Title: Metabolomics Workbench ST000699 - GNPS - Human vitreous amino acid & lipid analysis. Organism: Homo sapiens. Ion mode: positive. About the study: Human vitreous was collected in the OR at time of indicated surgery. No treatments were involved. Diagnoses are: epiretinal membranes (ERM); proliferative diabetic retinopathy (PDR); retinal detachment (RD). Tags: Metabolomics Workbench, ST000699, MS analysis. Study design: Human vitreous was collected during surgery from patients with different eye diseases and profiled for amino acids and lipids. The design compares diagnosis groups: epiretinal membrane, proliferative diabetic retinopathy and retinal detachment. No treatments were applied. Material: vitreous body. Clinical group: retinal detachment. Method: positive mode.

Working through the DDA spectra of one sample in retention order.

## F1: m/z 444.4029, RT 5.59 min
121.1004:8[C9H13+] 139.1107:20[C9H15O+] 167.1082:4 185.1168:92[C10H17O3+] 203.1266:15[C10H19O4+] 297.2426:8 315.2538:32[C18H35O4+] 427.3766:100[C26H51O4+ (loss of NH3)] 444.4067:18[C26H54NO4+ precursor]
-> Ion C26H54NO4+, likely [M+NH4]+ of C26H50O4; structure open. Class: Fatty Acyls. Estimated probability 1.00.
Ranked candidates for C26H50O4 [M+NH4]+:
  Dioctyl sebacate, CCCCCCCCOC(=O)CCCCCCCCC(=O)OCCCCCCCC: 30%
  bis (2ethylhexyl) sebacate, CCCCC(CC)COC(=O)CCCCCCCCC(=O)OCC(CC)CCCC: 9%
  bis(6-methylheptyl) decanedioate, CC(C)CCCCCOC(=O)CCCCCCCCC(=O)OCCCCCC(C)C: 7%
  not listed: 54%

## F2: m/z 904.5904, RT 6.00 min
341.3046:6[C21H41O3+] 627.5352:100[C41H71O4+] 887.5643:19[C47H84O13P+ (loss of NH3)] 904.5863:25[C47H87NO13P+ precursor]
-> Ion C47H87NO13P+, likely [M+NH4]+ of C47H83O13P; structure open. Class: Glycerophospholipids. Estimated probability 0.99.

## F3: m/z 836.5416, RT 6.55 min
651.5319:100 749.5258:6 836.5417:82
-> phosphatidylserine; PS 40:6; C46H78NO10P; [M+H]+.

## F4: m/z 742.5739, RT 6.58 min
184.0732:17[C5H15NO4P+] 352.3515:2 405.1681:4 601.5133:17 725.3712:3 742.5706:100[C42H81NO7P+ precursor]
-> Level 3: PC O-34:3 | C42H80NO7P | [M+H]+.

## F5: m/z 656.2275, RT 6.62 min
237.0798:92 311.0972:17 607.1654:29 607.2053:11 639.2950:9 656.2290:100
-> No confident match or formula.

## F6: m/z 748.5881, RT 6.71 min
184.0728:20[C5H15NO4P+] 358.3629:1 364.2615:3 385.2771:4 607.5108:3 705.4780:4 748.5795:100[C41H83NO8P+ precursor]
-> phosphatidylcholine; PC 33:0; C41H82NO8P; [M+H]+.

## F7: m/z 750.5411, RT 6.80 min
163.0820:2 184.0717:6[C5H15NO4P+] 185.0772:2 186.0796:2 343.1598:2 360.2785:2 361.2744:28[C23H37O3+] 387.2861:5[C25H39O3+] 390.2790:25 484.2693:4 484.2859:3[C25H43NO6P+] 609.5249:28[C41H69O3+] 732.5328:3[C43H75NO6P+ (loss of H2O)] 750.5458:100[C43H77NO7P+ precursor]
-> Composition C43H77NO7P+; not identified further. Class: Glycerophospholipids. Estimated probability 0.99.

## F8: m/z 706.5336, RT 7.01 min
413.2677:4[C19H42O7P+] 565.5181:100[C36H69O4+] 706.5439:32[C38H77NO8P+ precursor]
-> Lipid: PE 33:0 (C38H76NO8P, [M+H]+).

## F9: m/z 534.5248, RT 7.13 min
252.2693:9[C17H34N+] 264.2699:92[C18H34N+] 282.2801:15[C18H36NO+] 516.5157:9[C35H66NO+ (loss of H2O)] 534.5253:100[C35H68NO2+ precursor]
-> Composition C35H68NO2+; not identified further. Class: Sphingolipids. Estimated probability 1.00.

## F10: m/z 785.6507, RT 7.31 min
184.0728:24[C5H15NO4P+] 602.5293:2[C35H73NO4P+] 726.5121:3 785.6499:100[C45H90N2O6P+ precursor]
-> Lipid: SM 40:2;O2 (C45H89N2O6P, [M+H]+). Only the total of carbons and double bonds is known.

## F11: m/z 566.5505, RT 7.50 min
236.2359:6[C16H30N+] 252.2671:5[C17H34N+] 264.2681:51[C18H34N+] 278.2840:10[C19H36N+] 282.2798:7[C18H36NO+] 530.5322:7[C36H68NO+ (loss of 2 H2O)] 548.5389:100[C36H70NO2+ (loss of H2O)] 566.5502:26[C36H72NO3+ precursor]
-> [M+H]+ of Cer 18:1;O2/18:0, C36H71NO3 (rule-based lipid annotation). Double-bond positions are not determined.

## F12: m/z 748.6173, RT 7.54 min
184.0735:21[C5H15NO4P+] 341.1002:2 358.3693:1[C22H48NO2+] 391.2777:2 427.2421:1 428.2635:2 429.2556:3 731.3973:1 731.4205:2 746.2433:2 748.6232:100[C42H87NO7P+ precursor]
-> Level 3: PC O-34:0 | C42H86NO7P | [M+H]+.

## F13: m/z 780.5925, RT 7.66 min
116.1408:17 117.1083:29 118.0842:14 118.1070:16 118.1238:52[C6H16NO+] 389.3074:100 389.3279:7 391.2805:14[C24H39O4+] 392.2921:87 639.5748:96[C43H75O3+]
-> Ion C45H83NO7P+, likely [M+H]+ of C45H82NO7P; structure open. Class: Glycerophospholipids. Estimated probability 0.94.

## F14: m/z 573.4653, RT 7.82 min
59.0622:54 102.1289:7 127.1133:5 155.1424:7[C10H19O+] 183.1834:6 355.2845:19 356.2825:20 383.3155:45 384.3168:100 411.3436:19 412.3499:60 556.3920:5 571.6290:6 571.7134:6
-> Composition C35H66KO3+; not identified further. This ion alone may not settle the call. Estimated probability 0.93.

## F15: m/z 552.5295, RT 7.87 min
88.1123:7[C5H14N+] 252.2737:9 264.2679:100[C18H34N+] 282.2778:43[C18H36NO+] 445.1171:14 470.3134:11 493.3550:5 516.5115:5[C35H66NO+ (loss of 2 H2O)] 517.5283:16 534.5278:58[C35H68NO2+ (loss of H2O)] 535.4911:16 535.5479:26 535.5861:4 552.5324:74[C35H70NO3+ precursor]
-> Ion C35H70NO3+, likely [M+H]+ of C35H69NO3; structure open. Class: Sphingolipids. Estimated probability 0.94.

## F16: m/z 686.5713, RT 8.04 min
293.2272:10[C22H29+] 311.2324:10 341.3045:88[C21H41O3+] 385.2747:18[C25H37O3+] 651.5346:51[C43H71O4+ (loss of H2O + NH3)] 669.5463:25[C43H73O5+ (loss of NH3)] 686.5738:100[C43H76NO5+ precursor]
-> [M+NH4]+ of DG 18:0_22:6, C43H72O5 (rule-based lipid annotation).

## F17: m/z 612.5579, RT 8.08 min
313.2736:9[C19H37O3+] 339.2878:12[C21H39O3+] 577.5148:100[C37H69O4+ (loss of H2O + NH3)]
-> Ion C37H74NO5+, likely [M+NH4]+ of C37H70O5; structure open. Class: Glycerolipids. Estimated probability 0.96.

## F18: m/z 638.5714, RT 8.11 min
339.2895:33[C21H39O3+] 341.2997:6 509.1868:4 565.2471:7 603.5306:100[C39H71O4+ (loss of H2O + NH3)] 621.3141:31 638.5685:23[C39H76NO5+ precursor]
-> [M+NH4]+ of DG 18:1_18:1, C39H72O5 (rule-based lipid annotation). Chain lengths come from the fragments; sn-positions and double-bond positions are open.

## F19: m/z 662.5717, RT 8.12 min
203.1783:6[C15H23+] 269.2261:9[C20H29+] 287.2370:17[C20H31O+] 341.3044:100[C21H41O3+] 361.2730:14[C23H37O3+] 627.5309:52[C41H71O4+ (loss of H2O + NH3)] 645.5441:42[C41H73O5+ (loss of NH3)] 662.5701:73[C41H76NO5+ precursor]
-> Head-group and chain ions give diacylglycerol: DG 18:0_20:4, C41H72O5, [M+NH4]+.

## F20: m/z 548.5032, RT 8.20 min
107.0504:23[C7H7O+] 149.0602:67[C9H9O2+] 163.1120:12[C11H15O+] 167.0705:36[C9H11O3+] 205.1219:6[C13H17O2+] 219.1746:6[C15H23O+] 419.3523:100[C27H47O3+] 475.4144:98[C31H55O3+ (loss of C4H11N)] 531.4776:21[C35H63O3+ (loss of NH3)] 548.5035:58[C35H66NO3+ precursor]
-> Composition C35H66NO3+; not identified further. Class: Fatty Acyls. Estimated probability 1.00.
